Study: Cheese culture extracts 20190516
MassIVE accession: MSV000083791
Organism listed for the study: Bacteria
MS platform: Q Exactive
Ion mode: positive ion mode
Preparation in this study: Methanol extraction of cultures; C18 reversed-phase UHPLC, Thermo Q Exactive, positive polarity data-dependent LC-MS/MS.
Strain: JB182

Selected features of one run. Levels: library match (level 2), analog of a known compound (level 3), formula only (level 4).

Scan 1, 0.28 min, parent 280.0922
86.0966 15 C5H12N+ (loss of C3H8NaO6P)
104.1071 76 C5H14NO+ choline
162.0504 4
221.0189 100 C5H11NaO6P+ (piece *CCOP(=O)([O-])OCC(O)CO)
280.0923 41 C8H20NNaO6P+ precursor
Interpretation: Best structure, with high confidence: Glycero-3-phosphocholine, C[N+](C)(C)CCOP(=O)([O-])OCC(O)CO (C8H20NO6P, [M+Na]+). Likely class: Glycerophospholipids. Estimated probability 0.98.
Candidates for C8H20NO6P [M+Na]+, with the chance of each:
  Glycero-3-phosphocholine, C[N+](C)(C)CCOP(=O)([O-])OCC(O)CO: 0.98
  other: 0.02

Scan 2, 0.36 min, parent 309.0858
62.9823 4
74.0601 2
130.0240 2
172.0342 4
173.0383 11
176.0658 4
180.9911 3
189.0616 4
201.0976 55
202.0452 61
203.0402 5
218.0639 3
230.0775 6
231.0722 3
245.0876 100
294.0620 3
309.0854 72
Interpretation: Unknown.

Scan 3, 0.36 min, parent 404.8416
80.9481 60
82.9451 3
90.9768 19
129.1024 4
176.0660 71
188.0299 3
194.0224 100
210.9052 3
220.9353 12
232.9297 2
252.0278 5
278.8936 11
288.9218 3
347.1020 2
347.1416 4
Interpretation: No annotation.

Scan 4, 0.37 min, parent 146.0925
60.0561 18
69.0339 2 C4H5O+ (loss of CH7N3O)
86.0602 41 C4H8NO+ (loss of CH4N2O)
87.0442 70 C4H7O2+ (piece *CCCC(=O)O)
104.0707 20 C4H10NO2+ (loss of CH2N2)
111.0554 7 C5H7N2O+ (loss of H2O + NH3)
128.0709 2
128.0818 13 C5H10N3O+ (loss of H2O)
129.0658 4 C5H9N2O2+ (loss of NH3)
146.0925 100 C5H12N3O2+ precursor
Interpretation: 4-guanidinobutanoic acid, C5H11N3O2, [M+H]+, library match (level 2). SMILES N=C(N)NCCCC(=O)O. (Carboxylic acids and derivatives)

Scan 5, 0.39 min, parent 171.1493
55.0548 5 C4H7+ (loss of C5H12N2O)
56.9653 4
58.0656 84 C3H8N+ (loss of C6H11NO)
72.0811 3
79.0545 2
82.0653 3
96.0808 15 C6H10N+ (loss of C3H9NO)
113.1074 8 C6H13N2+ (loss of C3H6O)
114.0914 5 C6H12NO+ (loss of C3H7N)
153.1387 8 C9H17N2+ (loss of H2O)
154.1227 17 C9H16NO+ (loss of NH3)
171.1493 100 C9H19N2O+ precursor
Interpretation: C9H19N2O+; most likely C9H18N2O as [M+H]+. No structure assigned. Estimated probability 0.98.
Candidates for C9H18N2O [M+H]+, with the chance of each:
  CC1(C)CC(=NO)CC(C)(C)N1: 0.38
  other: 0.62

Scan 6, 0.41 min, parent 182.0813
91.0543 7 C7H7+ (loss of C2H5NO3)
95.0492 3 C6H7O+ (loss of C3H5NO2)
119.0493 23 C8H7O+ (loss of CH5NO2)
123.0442 38 C7H7O2+ (loss of C2H5NO)
136.0759 100 C8H10NO+ (loss of CH2O2)
147.0330 3
147.0440 19 C9H7O2+ (loss of H2O + NH3)
165.0549 40 C9H9O3+ (loss of NH3)
169.0279 2
182.0808 5 C9H12NO3+ precursor
Interpretation: [M+H]+ of Tyrosine (C9H11NO3); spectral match. Oc1ccc(CC(N)C(=O)O)cc1. Class: Organic acids and derivatives / Carboxylic acids and derivatives.

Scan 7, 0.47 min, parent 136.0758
91.0543 100 C7H7+ (loss of CH3NO)
107.0492 3
108.0445 11 C6H6NO+ (loss of C2H4)
109.0649 2
118.0652 5 C8H8N+ (loss of H2O)
119.0493 57 C8H7O+ (loss of NH3)
136.0758 65 C8H10NO+ precursor
Interpretation: Ion formula C8H10NO+; adduct and structure open. Possibly formed in the source. Estimated probability 1.00.

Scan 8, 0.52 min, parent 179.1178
56.9654 1
70.0655 3 C4H8N+ (loss of C6H7NO)
110.0602 4 C6H8NO+ (loss of C4H7N)
134.0965 1 C9H12N+ (loss of CH3NO)
136.0757 1 C8H10NO+ (loss of C2H5N)
150.0915 14 C9H12NO+ (loss of CH3N)
151.0865 1
151.1239 1 C9H15N2+ (loss of CO)
161.1077 4 C10H13N2+ (loss of H2O)
162.0915 17 C10H12NO+ (loss of NH3)
174.0440 2
179.1181 100 C10H15N2O+ precursor
Interpretation: Ion formula C10H15N2O+; adduct and structure open. Estimated probability 1.00.

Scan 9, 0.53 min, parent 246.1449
69.0703 21 C5H9+ (loss of C5H11N3O4)
86.0966 35 C5H12N+ (loss of C5H8N2O4)
87.0554 59 C3H7N2O+ (loss of C7H13NO3)
98.0237 8 C4H4NO2+ (loss of C6H16N2O2)
110.0237 24 C5H4NO2+ (loss of C5H16N2O2)
113.1074 10 C6H13N2+ (loss of C4H7NO4)
124.0394 6 C6H6NO2+ (loss of C4H14N2O2)
132.1020 22 C6H14NO2+ (loss of C4H6N2O2)
141.1023 63 C7H13N2O+ (loss of C3H7NO3)
155.1180 10 C8H15N2O+ (loss of C2H5NO3)
166.0864 100 C9H12NO2+ (loss of CH8N2O2)
169.0972 9 C8H13N2O2+ (loss of C2H7NO2)
183.1129 15 C9H15N2O2+ (loss of CH5NO2)
187.1078 60 C8H15N2O3+ (loss of C2H5NO)
200.1395 24 C9H18N3O2+ (loss of CH2O2)
211.1079 8 C10H15N2O3+ (loss of H2O + NH3)
212.0919 86
229.1185 32 C10H17N2O4+ (loss of NH3)
Interpretation: C10H20N3O4+; most likely C10H19N3O4 as [M+H]+. No structure assigned. Likely class: Carboxylic acids and derivatives. Estimated probability 1.00.
Candidates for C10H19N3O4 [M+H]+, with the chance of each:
  Asparaginyl-Isoleucine, CCC(C)C(NC(=O)C(N)CC(N)=O)C(=O)O: 0.18
  Asn-Leu, CC(C)CC(NC(=O)C(N)CC(N)=O)C(=O)O: 0.04
  other: 0.78

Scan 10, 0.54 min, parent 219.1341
60.0449 100 C2H6NO+ (loss of C7H13NO3)
86.0966 61 C5H12N+ (loss of C4H7NO4)
87.0554 6 C3H7N2O+ (loss of C6H12O3)
128.1071 3 C7H14NO+ (loss of C2H5NO3)
132.1020 73 C6H14NO2+ (loss of C3H5NO2)
173.1286 38 C8H17N2O2+ (loss of CH2O2)
201.1234 6 C9H17N2O3+ (loss of H2O)
219.1341 11 C9H19N2O4+ precursor
Interpretation: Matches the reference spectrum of Serylleucine. Formula C9H18N2O4, ion [M+H]+, structure CC(C)CC(NC(=O)C(N)CO)C(=O)O. No standard was run, so an isomer is possible. Compound class: Organic acids and derivatives > Carboxylic acids and derivatives.

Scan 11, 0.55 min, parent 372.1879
70.0655 54 C4H8N+
95.0605 8 C5H7N2+
100.0393 6 C4H6NO2+
112.0870 28 C5H10N3+
115.0867 18 C5H11N2O+
116.0707 75 C5H10NO2+
140.0819 14 C6H10N3O+
175.1191 14 C6H15N4O2+ (loss of C9H11NO4)
197.0921 31 C9H13N2O3+ (loss of C6H13N3O3)
215.1030 7 C9H15N2O4+ (loss of C6H11N3O2)
222.0875 6 C10H12N3O3+ (loss of C5H14N2O3)
240.0982 4 C10H14N3O4+ (loss of C5H12N2O2)
255.1451 6 C11H19N4O3+ (loss of C4H7NO3)
257.1246 40 C10H17N4O4+ (loss of C5H9NO2)
272.1720 31 C11H22N5O3+ (loss of C4H4O3)
275.1351 36 C10H19N4O5+ (loss of C5H7NO)
313.1400 5 C14H21N2O6+ (loss of CH5N3)
372.1881 100 C15H26N5O6+ precursor
Interpretation: C15H26N5O6+; most likely C15H25N5O6 as [M+H]+. No structure assigned. Likely class: Carboxylic acids and derivatives. Estimated probability 1.00.

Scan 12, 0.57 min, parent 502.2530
70.0655 100 C4H8N+
86.0966 15 C5H12N+
112.0871 6 C5H10N3+
148.0606 13 C5H10NO4+
157.1086 4
171.1131 4
183.1494 85 C10H19N2O+
211.1443 21 C11H19N2O2+
213.1351 8 C9H17N4O2+
217.0824 3
235.0927 5 C8H15N2O6+
245.1133 6 C10H17N2O5+
268.1657 8 C13H22N3O3+
274.1035 4
292.1144 4
302.1018 3
355.1982 5 C16H27N4O5+ (loss of C5H9NO4)
502.2575 33
Interpretation: C21H36N5O9+; most likely C21H35N5O9 as [M+H]+. No structure assigned. Likely class: Polypeptides. Estimated probability 0.99.
Candidates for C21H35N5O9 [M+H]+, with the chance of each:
  CCC(C)C(NC(=O)C1CCCN1)C(=O)NCC(=O)NC(CO)C(=O)NC(CCC(=O)O)C(=O)O (in silico): 0.07
  CC(C)CC(NC(=O)C1CCCN1)C(=O)NCC(=O)NC(CO)C(=O)NC(CCC(=O)O)C(=O)O (in silico): 0.03
  other: 0.90

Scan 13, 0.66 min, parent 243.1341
83.0606 5
84.0446 70 C4H6NO+ (loss of C7H13NO3)
86.0966 100 C5H12N+ (loss of C6H7NO4)
129.0659 7 C5H9N2O2+ (loss of C6H10O2)
132.1020 67 C6H14NO2+ (loss of C5H5NO2)
141.0658 7
197.1286 53 C10H17N2O2+ (loss of CH2O2)
225.1237 3 C11H17N2O3+ (loss of H2O)
243.1340 10 C11H19N2O4+ precursor
Interpretation: Level 3: related to the [M+H]+ ion of Pyroglutamylvaline, CC(C)C(NC(=O)C1CCC(=O)N1)C(=O)O, with +CH2 (+14.0157 Da). Formula C11H18N2O4, [M+H]+. Most simply one more CH2 (methylated form or homolog), position undetermined. The link is tentative.

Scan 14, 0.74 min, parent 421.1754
56.0500 24 C3H6N+
61.0110 6 C2H5S+
84.0447 6 C4H6NO+
104.0529 100 C4H10NS+
130.0502 3
130.0686 17 C6H12NS+
158.0641 4 C7H12NOS+
161.0923 28 C6H13N2O3+
167.0813 4 C8H11N2O2+
175.0902 44 C7H15N2OS+
203.0851 31
215.0853 3
243.0802 8 C10H15N2O3S+ (loss of C6H14N2O4)
256.1298 4
261.0907 26 C10H17N2O4S+ (loss of C6H12N2O3)
292.1326 10 C11H22N3O4S+ (loss of C5H7NO3)
332.1288 3
421.1770 5 C16H29N4O7S+ precursor
Interpretation: C16H29N4O7S+; most likely C16H28N4O7S as [M+H]+. No structure assigned. Likely class: Carboxylic acids and derivatives. Estimated probability 1.00.
Candidates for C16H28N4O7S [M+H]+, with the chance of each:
  CSCCC(NC(=O)CCC(N)C(=O)O)C(=O)NC(C)C(=O)NC(C)C(=O)O (in silico): 0.21
  other: 0.79

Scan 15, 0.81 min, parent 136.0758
80.0497 18 C5H6N+ (loss of C3H4O)
91.0544 100 C7H7+ (loss of CH3NO)
107.0493 2
108.0445 34 C6H6NO+ (loss of C2H4)
109.0652 2
118.0652 8 C8H8N+ (loss of H2O)
119.0493 61 C8H7O+ (loss of NH3)
126.0549 4
136.0759 77 C8H10NO+ precursor
Interpretation: Ion formula C8H10NO+; adduct and structure open. Possibly formed in the source. Estimated probability 1.00.

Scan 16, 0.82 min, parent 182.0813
70.9582 7
84.0809 3
88.9687 5
91.0543 3 C7H7+ (loss of C2H5NO3)
95.0493 3 C6H7O+ (loss of C3H5NO2)
111.9841 4
119.0492 11 C8H7O+ (loss of CH5NO2)
123.0442 22 C7H7O2+ (loss of C2H5NO)
136.0759 90 C8H10NO+ (loss of CH2O2)
138.0914 5
140.9999 4
147.0443 12 C9H7O2+ (loss of H2O + NH3)
154.0499 3
154.0861 9
159.0107 3
164.0710 8
165.0549 21 C9H9O3+ (loss of NH3)
182.0814 100 C9H12NO3+ precursor
Interpretation: [M+H]+, C9H11NO3, NC(Cc1ccc(O)cc1)C(=O)O, Tyrosine [level 2]. Class: Organic acids and derivatives / Carboxylic acids and derivatives.

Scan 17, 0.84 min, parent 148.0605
56.0501 3 C3H6N+ (loss of C2H4O4)
74.0063 9
84.0446 100 C4H6NO+ (loss of CH2O2 + H2O)
84.0810 2
85.0286 3 C4H5O2+ (loss of CH5NO2)
85.0481 3
85.0842 5
102.0008 2
102.0551 32 C4H8NO2+ (loss of CH2O2)
120.0116 11
130.0290 20
130.0501 26 C5H8NO3+ (loss of H2O)
131.0535 2
131.0899 3
148.0609 6 C5H10NO4+ precursor
Interpretation: glutamic acid, C5H9NO4, [M+H]+, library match (level 2). SMILES C(N)(CCC(=O)O)C(=O)O. Class: Carboxylic acids and derivatives.

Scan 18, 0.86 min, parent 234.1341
69.0339 3 C4H5O+ (loss of C6H15NO4)
74.0604 8
75.0637 3
85.0650 4 C5H9O+ (loss of C5H11NO4)
86.0602 100 C4H8NO+ (loss of C6H12O4)
87.0442 14 C4H7O2+ (piece *CCCC(=O)O)
95.0492 4 C6H7O+ (loss of C4H13NO4)
103.0755 4 C5H11O2+ (piece *C(O)C(C)(C)CO)
104.0707 36 C4H10NO2+ (piece *NCCCC(=O)O)
120.0809 12
130.0501 15 C5H8NO3+ (piece *C(=O)NCCCC(=O)O)
130.0649 6
172.0761 3
175.0872 3
180.1020 3 C10H14NO2+ (loss of 3 H2O)
198.1127 11 C10H16NO3+ (loss of 2 H2O)
216.1233 11 C10H18NO4+ (loss of H2O)
234.1337 30 C10H20NO5+ precursor
Interpretation: [M+H]+, C10H19NO5, O=C(NCCCC(=O)O)C(O)C(C)(C)CO, Hopantenic acid [level 2]. Class: Carboxylic acids and derivatives.

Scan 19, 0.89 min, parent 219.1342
60.0449 100 C2H6NO+ (loss of C7H13NO3)
70.0655 9 C4H8N+ (loss of C5H11NO4)
86.0966 58 C5H12N+ (loss of C4H7NO4)
87.0555 7 C3H7N2O+ (loss of C6H12O3)
116.0708 5
128.1073 2 C7H14NO+ (loss of C2H5NO3)
130.0975 2
132.1021 79 C6H14NO2+ (loss of C3H5NO2)
173.1288 42 C8H17N2O2+ (loss of CH2O2)
175.1192 21
179.0818 3
188.0709 7
190.0498 7
191.0536 6
201.1235 7 C9H17N2O3+ (loss of H2O)
216.0656 6
217.0714 3
219.1340 14 C9H19N2O4+ precursor
Interpretation: Level 2: Serylleucine | C9H18N2O4 | [M+H]+ | CC(C)CC(NC(=O)C(N)CO)C(=O)O Stereochemistry is not determined. (Organic acids and derivatives / Carboxylic acids and derivatives)

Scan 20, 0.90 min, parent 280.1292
70.0291 7
87.0555 47 C3H7N2O+ (loss of C10H11NO3)
91.0543 15 C7H7+ benzyl/tropylium
116.0707 8
120.0809 44 C8H10N+ phenylalanine immonium
130.0653 8 C9H8N+ (loss of C4H10N2O4)
131.0493 10 C9H7O+ (loss of C4H11N3O3)
166.0865 30 C9H12NO2+ (piece *NC(Cc1ccccc1)C(=O)O)
172.0759 9 C11H10NO+ (loss of C2H8N2O3)
175.0868 62 C10H11N2O+ (loss of C3H7NO3)
182.0602 9 C12H8NO+ (loss of CH10N2O3)
200.0708 100 C12H10NO2+ (loss of CH8N2O2)
217.0976 9 C12H13N2O2+ (loss of CH5NO2)
221.0924 44 C11H13N2O3+ (piece *C(N)C(=O)NC(Cc1ccccc1)C(=O)O)
234.1241 12 C12H16N3O2+ (loss of CH2O2)
245.0924 11 C13H13N2O3+ (loss of H2O + NH3)
246.0764 57
263.1030 21 C13H15N2O4+ (loss of NH3)
Interpretation: Putatively asparaginyl-phenylalanine (C13H17N3O4, [M+H]+): NC(=O)CC(N)C(=O)NC(Cc1ccccc1)C(=O)O. Belongs to Carboxylic acids and derivatives.

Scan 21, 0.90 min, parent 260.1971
69.0703 2
76.0396 3
83.0606 4
84.0446 4
84.0810 100 C5H10N+ (loss of C7H16N2O3)
86.0966 11 C5H12N+ (loss of C7H14N2O3)
101.1075 5 C5H13N2+ (loss of C7H13NO3)
129.1023 25 C6H13N2O+ (loss of C6H13NO2)
130.0863 4 C6H12NO2+ (loss of C6H14N2O)
132.1020 5 C6H14NO2+ (loss of C6H12N2O)
147.1129 12 C6H15N2O2+ (loss of C6H11NO)
197.1286 4
242.1503 9
243.1340 4
243.1707 12 C12H23N2O3+ (loss of NH3)
260.1973 26 C12H26N3O3+ precursor
Interpretation: Putatively H-Lys-Leu-OH (C12H25N3O3, [M+H]+): CC(C)CC(NC(=O)C(N)CCCCN)C(=O)O The spectrum does not separate it from Lysyl-Isoleucine (CCC(C)C(NC(=O)C(N)CCCCN)C(=O)O). Belongs to Carboxylic acids and derivatives.

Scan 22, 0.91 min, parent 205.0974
118.0652 8 C8H8N+ (loss of C3H5NO2)
132.0809 5 C9H10N+ (loss of C2H3NO2)
144.0810 13 C10H10N+ (loss of CH3NO2)
146.0602 75 C9H8NO+ (loss of C2H5NO)
159.0919 8 C10H11N2+ (loss of CH2O2)
170.0602 5 C11H8NO+ (loss of H2O + NH3)
188.0708 100 C11H10NO2+ (loss of NH3)
205.0971 2 C11H13N2O2+ precursor
Interpretation: Neutral formula C11H12N2O2 ([M+H]+); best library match Tryptophan, SMILES OC(=O)C(N)Cc1c[nH]c2ccccc12. Could also be O=C(O)CNCc1c[nH]c2ccccc12. Class: Organoheterocyclic compounds > Indoles and derivatives.

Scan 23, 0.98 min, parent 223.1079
120.0809 100 C8H10N+ phenylalanine immonium
131.0492 2 C9H7O+ (loss of C2H8N2O2)
166.0865 57 C9H12NO2+ (piece *NC(Cc1ccccc1)C(=O)O)
177.1025 18 C10H13N2O+ (loss of CH2O2)
223.1073 6 C11H15N2O3+ precursor
Interpretation: Level 2: Glycyl-L-phenylalanine | C11H14N2O3 | [M+H]+ | NCC(=O)NC(Cc1ccccc1)C(=O)O. (Organic acids and derivatives / Carboxylic acids and derivatives)

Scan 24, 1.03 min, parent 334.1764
86.0966 51 C5H12N+
130.0652 10 C9H8N+
132.0444 2
157.0760 2
158.0602 11 C10H8NO+ (loss of C7H16N2O3)
159.0919 9 C10H11N2+ (loss of C7H13NO4)
171.1132 3
175.0868 54 C10H11N2O+ (loss of C7H13NO3)
186.0550 3
203.0816 18 C11H11N2O2+ (loss of C6H13NO2)
204.0658 6 C11H10NO3+ (loss of C6H14N2O)
221.0924 100 C11H13N2O3+ (loss of C6H11NO)
272.1766 3
299.1393 4
316.1651 2
334.1756 10 C17H24N3O4+ precursor
Interpretation: C17H24N3O4+; most likely C17H23N3O4 as [M+H]+. No structure assigned. Likely class: Carboxylic acids and derivatives. Estimated probability 0.97.
Candidates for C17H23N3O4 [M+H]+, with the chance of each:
  CC(C)CC(N)C(=O)NC(CC1C(=O)Nc2ccccc21)C(=O)O (in silico): 0.11
  other: 0.89

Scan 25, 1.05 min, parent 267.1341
56.0501 8 C3H6N+
58.0657 4 C3H8N+
74.0604 100 C3H8NO+ (loss of C10H11NO3)
84.0446 3 C4H6NO+ (loss of C9H13NO3)
101.0711 2 C4H9N2O+ (loss of C9H10O3)
120.0809 34 C8H10N+ phenylalanine immonium
166.0865 60 C9H12NO2+ (piece *NC(Cc1ccccc1)C(=O)O)
203.1183 2 C12H15N2O+ (loss of CH2O2 + H2O)
221.1289 10 C12H17N2O2+ (loss of CH2O2)
249.1237 5 C13H17N2O3+ (loss of H2O)
267.1343 13 C13H19N2O4+ precursor
Interpretation: [M+H]+, C13H18N2O4, CC(O)C(N)C(=O)NC(Cc1ccccc1)C(=O)O, H-Thr-Phe-OH [level 2]. Compound class: Carboxylic acids and derivatives.

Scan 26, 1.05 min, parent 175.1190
60.0561 70
70.0655 100 C4H8N+ (loss of C2H7N3O2)
72.0811 6 C4H10N+ (loss of C2H5N3O2)
91.0543 39
112.0870 9 C5H10N3+ (loss of CH5NO2)
114.1028 3 C5H12N3+ (loss of CH3NO2)
115.0866 2 C5H11N2O+ (loss of CH4N2O)
116.0707 69 C5H10NO2+ (piece *CCCC(N)C(=O)O)
118.0651 3
130.0653 4
130.0976 26 C5H12N3O+ (loss of CH3NO)
157.0760 6
157.1085 5 C6H13N4O+ (loss of H2O)
158.0604 5
158.0926 23 C6H12N3O2+ (loss of NH3)
175.1192 86 C6H15N4O2+ precursor
Interpretation: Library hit: Arginine; C6H14N4O2; [M+H]+; N=C(N)NCCCC(N)C(=O)O. Class: Organic acids and derivatives > Carboxylic acids and derivatives.

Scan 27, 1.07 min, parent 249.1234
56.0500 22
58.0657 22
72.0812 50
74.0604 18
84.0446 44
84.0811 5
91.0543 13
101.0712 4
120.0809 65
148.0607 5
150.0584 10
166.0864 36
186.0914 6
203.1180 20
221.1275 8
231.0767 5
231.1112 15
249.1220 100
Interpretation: Unassigned.

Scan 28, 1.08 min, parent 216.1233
58.0656 9
69.0339 21 C4H5O+ (loss of C6H13NO3)
82.0654 6
84.0446 13 C4H6NO+ (loss of C6H12O3)
86.0603 100 C4H8NO+ (loss of C6H10O3)
86.0966 6 C5H12N+ (loss of C5H6O4)
87.0443 13 C4H7O2+ (loss of C6H11NO2)
113.0598 10 C6H9O2+ (loss of C4H9NO2)
114.0551 10 C5H8NO2+ (loss of C5H10O2)
124.0758 17 C7H10NO+ (loss of C3H8O3)
128.0708 33
130.0501 28 C5H8NO3+ (loss of C5H10O)
131.0705 10 C6H11O3+ (loss of C4H7NO)
142.0864 18 C7H12NO2+ (loss of C3H6O2)
160.0970 8 C7H14NO3+ (loss of C3H4O)
188.1285 12 C9H18NO3+ (loss of CO)
198.1127 39 C10H16NO3+ (loss of H2O)
216.1235 77 C10H18NO4+ precursor
Interpretation: Level 3: related to the [M+H-H2O]+ ion of pantothenic acid, CC(C)(CO)C(O)C(=O)NCCC(=O)O, with +CH2 (+14.0157 Da). Ion formula C10H18NO4+. The scaffold is a hypothesis.

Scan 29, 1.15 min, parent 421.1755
56.0500 12 C3H6N+
83.0606 23 C4H7N2+
84.0446 23 C4H6NO+
101.0710 7 C4H9N2O+
102.0551 12 C4H8NO2+
104.0529 13 C4H10NS+
144.0657 47 C6H10NO3+
162.0763 74 C6H12NO4+
166.0977 27 C8H12N3O+
167.0817 100 C8H11N2O2+
184.1082 20 C8H14N3O2+
214.1011 45 C9H16N3OS+
215.0853 15 C9H15N2O2S+
232.1118 10 C9H18N3O2S+ (loss of C7H11NO5)
242.0959 23 C10H16N3O2S+ (loss of C6H13NO5)
243.0801 10 C10H15N2O3S+ (loss of C6H14N2O4)
260.1067 6 C10H18N3O3S+ (loss of C6H11NO4)
403.1651 25 C16H27N4O6S+ (loss of H2O)
Interpretation: C16H29N4O7S+; most likely C16H28N4O7S as [M+H]+. No structure assigned. Estimated probability 1.00.
Candidates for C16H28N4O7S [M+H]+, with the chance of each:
  COC(=O)C(CCC(=O)O)NC(=O)C(CCSC)NC(=O)C(N)CCC(N)=O (in silico): 0.19
  other: 0.81
